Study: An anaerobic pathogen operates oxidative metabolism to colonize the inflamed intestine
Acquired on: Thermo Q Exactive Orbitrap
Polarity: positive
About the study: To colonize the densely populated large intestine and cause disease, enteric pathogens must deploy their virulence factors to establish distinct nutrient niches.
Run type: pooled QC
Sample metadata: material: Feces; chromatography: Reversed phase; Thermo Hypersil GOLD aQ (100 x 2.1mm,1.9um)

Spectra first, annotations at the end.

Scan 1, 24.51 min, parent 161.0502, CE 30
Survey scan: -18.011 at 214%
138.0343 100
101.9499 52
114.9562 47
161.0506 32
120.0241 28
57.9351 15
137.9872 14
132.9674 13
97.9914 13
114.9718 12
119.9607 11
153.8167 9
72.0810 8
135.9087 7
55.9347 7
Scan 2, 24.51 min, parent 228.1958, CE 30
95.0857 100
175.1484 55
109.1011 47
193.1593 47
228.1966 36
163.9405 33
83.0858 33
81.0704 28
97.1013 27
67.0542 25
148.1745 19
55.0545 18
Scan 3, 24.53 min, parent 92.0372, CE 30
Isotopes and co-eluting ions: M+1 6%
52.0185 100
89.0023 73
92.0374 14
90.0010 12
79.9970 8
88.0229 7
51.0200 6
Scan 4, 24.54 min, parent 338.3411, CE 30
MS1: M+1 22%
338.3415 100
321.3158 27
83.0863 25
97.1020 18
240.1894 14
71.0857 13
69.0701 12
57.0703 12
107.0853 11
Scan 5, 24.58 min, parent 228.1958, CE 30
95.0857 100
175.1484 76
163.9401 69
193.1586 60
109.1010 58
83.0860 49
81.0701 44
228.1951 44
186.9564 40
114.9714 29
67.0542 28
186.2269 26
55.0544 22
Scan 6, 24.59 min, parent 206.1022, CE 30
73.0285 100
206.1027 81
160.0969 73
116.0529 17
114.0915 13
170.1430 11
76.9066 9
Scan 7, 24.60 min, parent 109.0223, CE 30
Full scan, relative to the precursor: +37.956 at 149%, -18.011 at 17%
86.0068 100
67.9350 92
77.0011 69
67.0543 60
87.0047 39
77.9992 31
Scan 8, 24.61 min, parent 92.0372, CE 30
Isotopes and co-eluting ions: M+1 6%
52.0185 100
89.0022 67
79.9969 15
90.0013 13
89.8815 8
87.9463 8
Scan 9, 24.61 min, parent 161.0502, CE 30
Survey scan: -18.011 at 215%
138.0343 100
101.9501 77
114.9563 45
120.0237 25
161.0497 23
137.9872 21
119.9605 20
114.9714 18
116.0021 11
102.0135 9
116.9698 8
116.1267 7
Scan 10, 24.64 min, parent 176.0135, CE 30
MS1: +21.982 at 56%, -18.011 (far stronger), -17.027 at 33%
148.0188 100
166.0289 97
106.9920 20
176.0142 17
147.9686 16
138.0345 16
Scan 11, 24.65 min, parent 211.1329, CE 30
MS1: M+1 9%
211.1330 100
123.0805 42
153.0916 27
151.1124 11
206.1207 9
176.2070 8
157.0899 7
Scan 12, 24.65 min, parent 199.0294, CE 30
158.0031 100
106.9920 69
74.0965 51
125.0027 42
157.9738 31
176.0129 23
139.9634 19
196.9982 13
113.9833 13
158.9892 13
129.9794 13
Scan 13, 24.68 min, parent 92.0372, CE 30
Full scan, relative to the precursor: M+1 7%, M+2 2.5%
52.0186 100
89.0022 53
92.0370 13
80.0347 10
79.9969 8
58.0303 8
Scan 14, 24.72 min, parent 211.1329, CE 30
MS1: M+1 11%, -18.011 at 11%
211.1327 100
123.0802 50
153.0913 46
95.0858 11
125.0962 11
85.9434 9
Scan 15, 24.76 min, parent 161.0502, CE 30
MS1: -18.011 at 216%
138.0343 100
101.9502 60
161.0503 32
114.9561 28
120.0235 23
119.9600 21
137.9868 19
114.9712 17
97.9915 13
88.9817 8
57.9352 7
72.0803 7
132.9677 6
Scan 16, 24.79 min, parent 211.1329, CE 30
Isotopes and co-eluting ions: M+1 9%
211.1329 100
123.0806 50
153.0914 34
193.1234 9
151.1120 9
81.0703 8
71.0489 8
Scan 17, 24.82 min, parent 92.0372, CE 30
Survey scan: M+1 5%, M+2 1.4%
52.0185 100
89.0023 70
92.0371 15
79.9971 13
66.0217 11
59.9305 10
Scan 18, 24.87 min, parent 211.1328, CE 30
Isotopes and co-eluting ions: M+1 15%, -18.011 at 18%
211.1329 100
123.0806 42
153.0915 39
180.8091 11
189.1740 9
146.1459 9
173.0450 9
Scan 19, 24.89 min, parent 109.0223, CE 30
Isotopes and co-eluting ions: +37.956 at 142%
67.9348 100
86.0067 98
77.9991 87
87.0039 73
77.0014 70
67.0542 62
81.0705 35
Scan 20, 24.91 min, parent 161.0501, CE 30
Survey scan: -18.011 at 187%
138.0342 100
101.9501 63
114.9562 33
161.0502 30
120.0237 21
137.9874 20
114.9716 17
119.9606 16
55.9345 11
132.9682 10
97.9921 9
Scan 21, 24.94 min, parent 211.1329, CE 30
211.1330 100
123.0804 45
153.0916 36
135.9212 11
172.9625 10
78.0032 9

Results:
1 (161.0502): Unknown.
2 (228.1958): Ion formula C13H26NO2+; adduct and structure open.
Peak assignments: 55.0545: C4H7+ (C9H19NO2 lost) | 67.0542: C5H7+ (C8H19NO2 lost) | 81.0704: C6H9+ (C7H17NO2 lost) | 83.0858: C6H11+ (C7H15NO2 lost) | 95.0857: C7H11+ (C6H15NO2 lost) | 97.1013: C7H13+ (C6H13NO2 lost) | 109.1011: C8H13+ (C5H13NO2 lost) | 175.1484: C13H19+ (2 H2O + NH3 lost) | 193.1593: C13H21O+ (H2O + NH3 lost) | 228.1966: C13H26NO2+ precursor
3 (92.0372): Unassigned.
4 (338.3411): Ion formula C22H44NO+; adduct and structure open.
Peak assignments: 57.0703: C4H9+ | 69.0701: C5H9+ | 71.0857: C5H11+ | 83.0863: C6H11+ | 97.1020: C7H13+ | 107.0853: C8H11+ | 321.3158: C22H41O+ (NH3 lost) | 338.3415: C22H44NO+ precursor
5 (228.1958): Ion formula C13H26NO2+; adduct and structure open.
Peak assignments: 55.0544: C4H7+ (C9H19NO2 lost) | 67.0542: C5H7+ (C8H19NO2 lost) | 81.0701: C6H9+ (C7H17NO2 lost) | 83.0860: C6H11+ (C7H15NO2 lost) | 95.0857: C7H11+ (C6H15NO2 lost) | 109.1010: C8H13+ (C5H13NO2 lost) | 175.1484: C13H19+ (2 H2O + NH3 lost) | 193.1586: C13H21O+ (H2O + NH3 lost) | 228.1951: C13H26NO2+ precursor
6 (206.1022): C8H16NO5+; most likely C8H15NO5 as [M+H]+. No structure assigned. Class: Carboxylic acids and derivatives.
Chance of each structure for C8H15NO5 [M+H]+: 12% O=COCCN(CCO)CCOC=O (in silico) | 88% not listed
Peak assignments: 73.0285: C3H5O2+ (C5H11NO3 lost) | 114.0915: C6H12NO+ (C2H4O4 lost) | 160.0969: C7H14NO3+ (CH2O2 lost) | 206.1027: C8H16NO5+ precursor
7 (109.0223): Not annotated.
8 (92.0372): No confident match or formula.
9 (161.0502): No annotation.
10 (176.0135): Unknown.
11 (211.1329): Ion formula C12H19O3+; adduct and structure open.
Peak assignments: 123.0805: C8H11O+ (C4H8O2 lost) | 151.1124: C10H15O+ (C2H4O2 lost) | 153.0916: C9H13O2+ (C3H6O lost) | 211.1330: C12H19O3+ precursor
12 (199.0294): No annotation.
13 (92.0372): No confident match or formula.
14 (211.1329): Ion formula C12H19O3+; adduct and structure open. Estimated probability 0.99.
Chance of each structure for C12H18O3 [M+H]+: 14% 1-(2,2,5-trimethyl-1,3-dioxan-5-yl)pent-2-yn-1-one, CCC#CC(=O)C1(C)COC(C)(C)OC1 | 4% CCC1C2=C(CCCC2=O)OC(O)C1C | 4% C=CCOCC1C2CCC3(OCCO3)C21 | 78% not listed
Peak assignments: 95.0858: C7H11+ (C5H8O3 lost) | 123.0802: C8H11O+ (C4H8O2 lost) | 125.0962: C8H13O+ (C4H6O2 lost) | 153.0913: C9H13O2+ (C3H6O lost) | 211.1327: C12H19O3+ precursor
15 (161.0502): No confident match or formula.
16 (211.1329): Ion formula C12H19O3+; adduct and structure open.
Peak assignments: 71.0489: C4H7O+ (C8H12O2 lost) | 81.0703: C6H9+ (C6H10O3 lost) | 123.0806: C8H11O+ (C4H8O2 lost) | 151.1120: C10H15O+ (C2H4O2 lost) | 153.0914: C9H13O2+ (C3H6O lost) | 193.1234: C12H17O2+ (H2O lost) | 211.1329: C12H19O3+ precursor
17 (92.0372): Unassigned.
18 (211.1328): Ion formula C12H19O3+; adduct and structure open.
Peak assignments: 123.0806: C8H11O+ (C4H8O2 lost) | 153.0915: C9H13O2+ (C3H6O lost) | 211.1329: C12H19O3+ precursor
19 (109.0223): No confident match or formula.
20 (161.0501): Unknown.
21 (211.1329): Ion formula C12H19O3+; adduct and structure open. Estimated probability 0.99.
Chance of each structure for C12H18O3 [M+H]+: 5% (2,2-dimethyl-5-oxocyclohex-3-en-1-yl) butanoate, CCCC(=O)OC1CC(=O)C=CC1(C)C | 5% C#CCC1CCC2OC(C)(C)OCC2O1 | 3% 3,7,9,9-tetramethyl-1,4-dioxaspiro[4.5]dec-6-en-8-one, CC1=CC2(CC(C)(C)C1=O)OCC(C)O2 | 87% not listed
Peak assignments: 123.0804: C8H11O+ (C4H8O2 lost) | 153.0916: C9H13O2+ (C3H6O lost) | 211.1330: C12H19O3+ precursor
